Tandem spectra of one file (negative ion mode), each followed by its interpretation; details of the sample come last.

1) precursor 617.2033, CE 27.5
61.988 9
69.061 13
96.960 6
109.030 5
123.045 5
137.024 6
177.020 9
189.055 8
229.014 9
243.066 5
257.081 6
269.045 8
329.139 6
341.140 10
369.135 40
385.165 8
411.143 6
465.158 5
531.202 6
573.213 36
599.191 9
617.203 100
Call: The ion is C34H33O11-.
Fragment ions: m/z 617.203 C34H33O11- precursor; m/z 599.191 C34H31O10- (H2O lost); m/z 573.213 C33H33O9- (CO2 lost); m/z 531.202 C31H31O8- (C3H2O3 lost); m/z 465.158 C26H25O8-; m/z 385.165 C22H25O6-; m/z 369.135 C21H21O6-; m/z 341.140 C20H21O5-; m/z 329.139 C19H21O5-; m/z 269.045 C15H9O5-; m/z 257.081 C15H13O4-; m/z 243.066 C14H11O4-; m/z 189.055 C11H9O3-; m/z 177.020 C9H5O4-; m/z 137.024 C7H5O3-; m/z 123.045 C7H7O2-; m/z 109.030 C6H5O2-

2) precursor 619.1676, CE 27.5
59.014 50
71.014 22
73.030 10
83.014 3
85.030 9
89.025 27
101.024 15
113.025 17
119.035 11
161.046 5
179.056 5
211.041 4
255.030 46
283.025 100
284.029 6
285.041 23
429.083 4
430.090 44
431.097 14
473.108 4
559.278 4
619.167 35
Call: C29H31O15-; most likely C29H32O15 as [M-H]-. No structure assigned.
Fragment ions: m/z 619.167 C29H31O15- precursor; m/z 431.097 C21H19O10-; m/z 430.090 C21H18O10-•; m/z 429.083 C21H17O10-; m/z 285.041 C15H9O6-; m/z 179.056 C6H11O6-; m/z 161.046 C6H9O5-; m/z 119.035 C4H7O4-; m/z 113.025 C5H5O3-; m/z 101.024 C4H5O3-; m/z 89.025 C3H5O3-; m/z 85.030 C4H5O2-; m/z 73.030 C3H5O2-; m/z 71.014 C3H3O2-; m/z 59.014 C2H3O2-
Candidates for C29H32O15 [M-H]-, with the chance of each: CC(=O)OC1C(Oc2c(-c3ccc(O)cc3)oc3cc(OC4OC(C)C(O)C(O)C4O)cc(O)c3c2=O)OC(C)C(O)C1O (0.21); CC(=O)OC1C(O)C(C)OC(Oc2c(-c3ccc(O)cc3)oc3cc(OC4OC(C)C(O)C(O)C4O)cc(O)c3c2=O)C1O (0.19); CC(=O)OC1C(C)OC(Oc2c(-c3ccc(O)cc3)oc3cc(OC4OC(C)C(O)C(O)C4O)cc(O)c3c2=O)C(O)C1O (0.06); something else (0.54)

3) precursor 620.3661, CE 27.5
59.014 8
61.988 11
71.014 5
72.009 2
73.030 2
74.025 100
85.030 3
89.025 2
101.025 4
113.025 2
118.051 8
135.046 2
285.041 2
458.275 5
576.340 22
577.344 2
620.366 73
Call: The ion is C30H54NO12-. Class: Fatty Acyls.
Fragment ions: m/z 620.366 C30H54NO12- precursor; m/z 576.340 C28H50NO11- (C2H4O lost); m/z 458.275 C23H40NO8-; m/z 118.051 C4H8NO3-; m/z 101.025 C4H5O3-; m/z 74.025 C2H4NO2-; m/z 71.014 C3H3O2-; m/z 59.014 C2H3O2-

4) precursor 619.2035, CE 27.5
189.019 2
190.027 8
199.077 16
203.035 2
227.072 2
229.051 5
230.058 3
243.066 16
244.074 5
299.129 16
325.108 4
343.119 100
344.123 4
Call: Best ion formula, uncertain: C30H35O14-.
Fragment ions: m/z 343.119 C19H19O6-; m/z 299.129 C18H19O4-; m/z 243.066 C14H11O4-; m/z 229.051 C13H9O4-; m/z 199.077 C13H11O2-

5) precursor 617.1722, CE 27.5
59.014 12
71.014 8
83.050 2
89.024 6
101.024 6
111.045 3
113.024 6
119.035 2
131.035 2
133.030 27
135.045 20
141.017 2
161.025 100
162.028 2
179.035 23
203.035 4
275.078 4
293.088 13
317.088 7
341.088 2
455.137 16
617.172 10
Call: C26H33O17-; most likely C26H34O17 as [M-H]-. No structure assigned.
Fragment ions: m/z 617.172 C26H33O17- precursor; m/z 455.137 C24H23O9-; m/z 317.088 C13H17O9-; m/z 293.088 C11H17O9-; m/z 179.035 C9H7O4-; m/z 161.025 C9H5O3-; m/z 135.045 C8H7O2-; m/z 133.030 C8H5O2-; m/z 113.024 C5H5O3-; m/z 101.024 C4H5O3-; m/z 89.024 C3H5O3-; m/z 71.014 C3H3O2-; m/z 59.014 C2H3O2-

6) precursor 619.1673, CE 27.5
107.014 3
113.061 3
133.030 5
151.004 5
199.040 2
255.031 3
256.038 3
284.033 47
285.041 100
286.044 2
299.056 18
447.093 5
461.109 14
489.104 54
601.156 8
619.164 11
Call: C29H31O15-; most likely C29H32O15 as [M-H]-. No structure assigned.
Fragment ions: m/z 619.164 C29H31O15- precursor; m/z 601.156 C29H29O14- (H2O lost); m/z 489.104 C23H21O12-; m/z 461.109 C22H21O11-; m/z 447.093 C21H19O11-; m/z 299.056 C16H11O6-; m/z 285.041 C15H9O6-; m/z 284.033 C15H8O6-•; m/z 133.030 C8H5O2-

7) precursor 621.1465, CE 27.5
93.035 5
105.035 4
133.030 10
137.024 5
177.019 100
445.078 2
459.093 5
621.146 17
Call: Best ion formula, uncertain: C28H29O16-.
Fragment ions: m/z 621.146 C28H29O16- precursor; m/z 459.093 C22H19O11-; m/z 177.019 C9H5O4-; m/z 137.024 C7H5O3-; m/z 133.030 C8H5O2-; m/z 105.035 C7H5O-; m/z 93.035 C6H5O-

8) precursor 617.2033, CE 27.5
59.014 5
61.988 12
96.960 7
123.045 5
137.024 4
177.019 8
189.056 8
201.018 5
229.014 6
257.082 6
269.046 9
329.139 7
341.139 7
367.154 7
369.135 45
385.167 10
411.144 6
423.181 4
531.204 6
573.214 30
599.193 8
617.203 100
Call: The ion is C34H33O11-.
Fragment ions: m/z 617.203 C34H33O11- precursor; m/z 599.193 C34H31O10- (H2O lost); m/z 573.214 C33H33O9- (CO2 lost); m/z 531.204 C31H31O8- (C3H2O3 lost); m/z 423.181 C25H27O6-; m/z 411.144 C23H23O7-; m/z 385.167 C22H25O6-; m/z 369.135 C21H21O6-; m/z 367.154 C22H23O5-; m/z 341.139 C20H21O5-; m/z 329.139 C19H21O5-; m/z 269.046 C15H9O5-; m/z 257.082 C15H13O4-; m/z 189.056 C11H9O3-; m/z 177.019 C9H5O4-; m/z 137.024 C7H5O3-; m/z 123.045 C7H7O2-; m/z 59.014 C2H3O2-

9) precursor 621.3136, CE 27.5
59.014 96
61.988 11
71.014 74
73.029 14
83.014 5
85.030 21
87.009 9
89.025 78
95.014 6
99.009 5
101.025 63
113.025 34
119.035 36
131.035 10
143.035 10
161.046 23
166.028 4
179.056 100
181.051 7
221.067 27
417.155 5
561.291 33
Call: The ion is C29H49O14-.
Fragment ions: m/z 561.291 C27H45O12- (C2H4O2 lost); m/z 221.067 C8H13O7-; m/z 181.051 C9H9O4-; m/z 179.056 C6H11O6-; m/z 161.046 C6H9O5-; m/z 143.035 C6H7O4-; m/z 131.035 C5H7O4-; m/z 119.035 C4H7O4-; m/z 113.025 C5H5O3-; m/z 101.025 C4H5O3-; m/z 99.009 C4H3O3-; m/z 95.014 C5H3O2-; m/z 89.025 C3H5O3-; m/z 87.009 C3H3O3-; m/z 85.030 C4H5O2-; m/z 83.014 C4H3O2-; m/z 73.029 C3H5O2-; m/z 71.014 C3H3O2-; m/z 59.014 C2H3O2-

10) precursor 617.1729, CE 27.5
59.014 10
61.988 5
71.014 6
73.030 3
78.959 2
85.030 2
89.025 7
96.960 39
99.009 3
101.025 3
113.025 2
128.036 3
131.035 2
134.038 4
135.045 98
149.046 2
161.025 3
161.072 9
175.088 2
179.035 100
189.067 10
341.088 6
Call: The ion is C26H33O17-.
Fragment ions: m/z 341.088 C15H17O9-; m/z 179.035 C9H7O4-; m/z 135.045 C8H7O2-; m/z 89.025 C3H5O3-; m/z 71.014 C3H3O2-; m/z 59.014 C2H3O2-

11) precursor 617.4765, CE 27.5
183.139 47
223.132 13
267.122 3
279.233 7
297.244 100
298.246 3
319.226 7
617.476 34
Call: No annotation.

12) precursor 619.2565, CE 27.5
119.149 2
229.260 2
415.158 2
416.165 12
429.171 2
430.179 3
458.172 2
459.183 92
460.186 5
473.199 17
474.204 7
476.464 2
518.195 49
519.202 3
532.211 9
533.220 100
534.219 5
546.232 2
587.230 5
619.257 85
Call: No confident match or formula.

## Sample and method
Source given for the study: Clematis chinensis
Mass spectrometer: Q Exactive
Project: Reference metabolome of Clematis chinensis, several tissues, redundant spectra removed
